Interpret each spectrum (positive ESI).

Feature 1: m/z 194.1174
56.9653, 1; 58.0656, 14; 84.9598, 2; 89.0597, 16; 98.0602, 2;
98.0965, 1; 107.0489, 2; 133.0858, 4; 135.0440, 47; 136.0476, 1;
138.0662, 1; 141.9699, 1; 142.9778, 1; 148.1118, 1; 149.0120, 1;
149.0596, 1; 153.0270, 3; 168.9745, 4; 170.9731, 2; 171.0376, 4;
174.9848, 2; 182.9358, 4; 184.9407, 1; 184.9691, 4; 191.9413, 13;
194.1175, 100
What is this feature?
The ion is C11H16NO2+. Elutes at 0.1 min.
Chance of each structure for C11H16NO2 [M]+: (4-carboxyphenyl)methyl-trimethylazanium, C[N+](C)(C)Cc1ccc(C(=O)O)cc1 28%; something else 72%
Assigned peaks: m/z 194.1175 precursor; m/z 135.0440 C8H7O2+ loss of C3H9N; m/z 107.0489 C7H7O+ loss of C4H9NO; m/z 58.0656 C3H8N+

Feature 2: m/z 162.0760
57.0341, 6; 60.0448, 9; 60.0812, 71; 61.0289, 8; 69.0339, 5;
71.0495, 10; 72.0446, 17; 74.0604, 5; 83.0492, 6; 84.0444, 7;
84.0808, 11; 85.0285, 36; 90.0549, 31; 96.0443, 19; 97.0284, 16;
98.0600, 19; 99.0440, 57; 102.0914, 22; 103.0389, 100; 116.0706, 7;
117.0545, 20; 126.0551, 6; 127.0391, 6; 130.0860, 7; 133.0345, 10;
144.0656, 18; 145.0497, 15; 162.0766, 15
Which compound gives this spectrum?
The ion is C6H12NO4+. Elutes at 0.2 min.
Assigned peaks: m/z 162.0766 precursor; m/z 145.0497 C6H9O4+ loss of NH3; m/z 144.0656 C6H10NO3+ loss of H2O; m/z 127.0391 C6H7O3+ loss of H2O + NH3; m/z 126.0551 C6H8NO2+ loss of 2 H2O; m/z 117.0545 C5H9O3+ loss of CH3NO; m/z 116.0706 C5H10NO2+ loss of CH2O2; m/z 103.0389 C4H7O3+ loss of C2H5NO; m/z 99.0440 C5H7O2+ loss of CH5NO2; m/z 98.0600 C5H8NO+ loss of CH2O2 + H2O; m/z 97.0284 C5H5O2+ loss of CH7NO2; m/z 96.0443 C5H6NO+ loss of CH6O3; m/z 90.0549 C3H8NO2+ loss of C3H4O2; m/z 85.0285 C4H5O2+ loss of C2H7NO2; m/z 84.0808 C5H10N+ loss of CH2O4; m/z 84.0444 C4H6NO+ loss of C2H6O3; m/z 83.0492 C5H7O+ loss of CH5NO3; m/z 74.0604 C3H8NO+ loss of C3H4O3; m/z 72.0446 C3H6NO+ loss of C3H6O3; m/z 71.0495 C4H7O+ loss of C2H5NO3; m/z 69.0339 C4H5O+ loss of C2H7NO3; m/z 61.0289 C2H5O2+; m/z 60.0812 C3H10N+; m/z 60.0448 C2H6NO+; m/z 57.0341 C3H5O+

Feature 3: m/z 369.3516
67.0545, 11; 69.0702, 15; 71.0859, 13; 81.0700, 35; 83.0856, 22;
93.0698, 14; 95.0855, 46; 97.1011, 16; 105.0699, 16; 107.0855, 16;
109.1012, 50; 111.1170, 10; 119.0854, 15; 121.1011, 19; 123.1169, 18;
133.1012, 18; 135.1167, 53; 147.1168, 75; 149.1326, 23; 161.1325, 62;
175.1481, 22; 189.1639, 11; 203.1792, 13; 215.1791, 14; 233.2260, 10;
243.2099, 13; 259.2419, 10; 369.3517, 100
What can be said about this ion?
The ion is C27H45+. Class: Steroids and steroid derivatives. Elutes at 0.1 min.
Assigned peaks: m/z 369.3517 precursor; m/z 259.2419 C19H31+; m/z 243.2099 C18H27+; m/z 233.2260 C17H29+; m/z 215.1791 C16H23+; m/z 203.1792 C15H23+; m/z 189.1639 C14H21+; m/z 175.1481 C13H19+; m/z 161.1325 C12H17+; m/z 149.1326 C11H17+; m/z 147.1168 C11H15+; m/z 135.1167 C10H15+; m/z 123.1169 C9H15+; m/z 121.1011 C9H13+; m/z 119.0854 C9H11+; m/z 111.1170 C8H15+; m/z 109.1012 C8H13+; m/z 107.0855 C8H11+; m/z 105.0699 C8H9+; m/z 97.1011 C7H13+; m/z 95.0855 C7H11+; m/z 93.0698 C7H9+; m/z 83.0856 C6H11+; m/z 81.0700 C6H9+; m/z 71.0859 C5H11+; m/z 69.0702 C5H9+; m/z 67.0545 C5H7+

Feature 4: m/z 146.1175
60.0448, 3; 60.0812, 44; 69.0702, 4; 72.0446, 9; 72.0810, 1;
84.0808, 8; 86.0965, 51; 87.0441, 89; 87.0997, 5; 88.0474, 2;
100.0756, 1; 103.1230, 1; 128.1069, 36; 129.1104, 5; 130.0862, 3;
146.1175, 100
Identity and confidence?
The ion is C7H16NO2+. Elutes at 0.3 min.
Assigned peaks: m/z 146.1175 precursor; m/z 128.1069 C7H14NO+ loss of H2O; m/z 87.0441 C4H7O2+ loss of C3H9N; m/z 86.0965 C5H12N+ loss of C2H4O2; m/z 84.0808 C5H10N+ loss of C2H6O2; m/z 72.0446 C3H6NO+ loss of C4H10O; m/z 69.0702 C5H9+ loss of C2H7NO2; m/z 60.0812 C3H10N+ loss of C4H6O2

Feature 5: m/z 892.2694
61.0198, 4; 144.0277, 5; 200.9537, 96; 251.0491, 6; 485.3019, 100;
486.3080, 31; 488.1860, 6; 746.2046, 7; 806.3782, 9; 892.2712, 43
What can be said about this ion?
Unassigned. Elutes at 0.3 min.

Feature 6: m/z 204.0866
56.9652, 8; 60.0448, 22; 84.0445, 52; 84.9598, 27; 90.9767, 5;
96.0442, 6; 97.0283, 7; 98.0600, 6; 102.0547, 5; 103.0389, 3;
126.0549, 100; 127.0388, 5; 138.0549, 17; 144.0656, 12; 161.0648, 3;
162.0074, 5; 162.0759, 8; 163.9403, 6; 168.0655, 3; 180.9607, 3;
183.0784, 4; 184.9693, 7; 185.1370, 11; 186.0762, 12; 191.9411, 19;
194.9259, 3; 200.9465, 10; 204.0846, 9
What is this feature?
The ion is C8H14NO5+. May be an in-source fragment. Elutes at 0.2 min.
Assigned peaks: m/z 204.0846 precursor; m/z 186.0762 C8H12NO4+ loss of H2O; m/z 162.0759 C6H12NO4+ loss of C2H2O; m/z 144.0656 C6H10NO3+ loss of C2H4O2; m/z 138.0549 C7H8NO2+ loss of CH6O3; m/z 127.0388 C6H7O3+ loss of C2H7NO2; m/z 126.0549 C6H8NO2+ loss of C2H6O3; m/z 102.0547 C4H8NO2+; m/z 98.0600 C5H8NO+; m/z 97.0283 C5H5O2+; m/z 96.0442 C5H6NO+; m/z 84.0445 C4H6NO+; m/z 60.0448 C2H6NO+

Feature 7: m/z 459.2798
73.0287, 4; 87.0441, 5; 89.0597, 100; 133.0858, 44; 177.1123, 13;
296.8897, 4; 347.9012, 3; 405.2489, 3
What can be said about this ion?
C20H42O11, seen as [M+H]+; assigned to decaethylene glycol, OCCOCCOCCOCCOCCOCCOCCOCCOCCOCCO. Class: Organooxygen compounds. Elutes at 0.2 min.
Chance of each structure for C20H42O11 [M+H]+: decaethylene glycol, OCCOCCOCCOCCOCCOCCOCCOCCOCCOCCO 92%; something else 8%
Assigned peaks: m/z 177.1123 C8H17O4+; m/z 89.0597 C4H9O2+; m/z 87.0441 C4H7O2+

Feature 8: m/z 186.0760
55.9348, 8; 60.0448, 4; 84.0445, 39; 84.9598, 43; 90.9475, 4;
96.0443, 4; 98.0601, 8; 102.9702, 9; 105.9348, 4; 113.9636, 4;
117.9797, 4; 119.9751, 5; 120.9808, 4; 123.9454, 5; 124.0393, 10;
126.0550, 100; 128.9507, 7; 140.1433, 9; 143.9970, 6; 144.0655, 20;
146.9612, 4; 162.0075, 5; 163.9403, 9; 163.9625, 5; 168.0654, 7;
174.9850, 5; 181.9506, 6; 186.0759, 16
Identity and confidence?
The ion is C8H12NO4+. Elutes at 0.2 min.
Chance of each structure for C8H13NO5 [M+H-H2O]+: CC(=O)NC1C2OCC(O2)C(O)C1O 17%; something else 83%
Assigned peaks: m/z 186.0759 precursor; m/z 168.0654 C8H10NO3+ loss of H2O; m/z 144.0655 C6H10NO3+ loss of C2H2O; m/z 126.0550 C6H8NO2+ loss of C2H4O2; m/z 124.0393 C6H6NO2+ loss of C2H6O2; m/z 98.0601 C5H8NO+ loss of C3H4O3; m/z 84.0445 C4H6NO+

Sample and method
Species: Homo sapiens
Acquired on: Q Exactive
Study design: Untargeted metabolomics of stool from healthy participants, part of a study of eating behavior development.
Material: stool
Extract: ethanol-water (9:1)
Clinical group: healthy
Method: C18 RP-UHPLC, Q Exactive, positive mode
Title: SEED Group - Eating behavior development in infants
Tags: Metabolomics
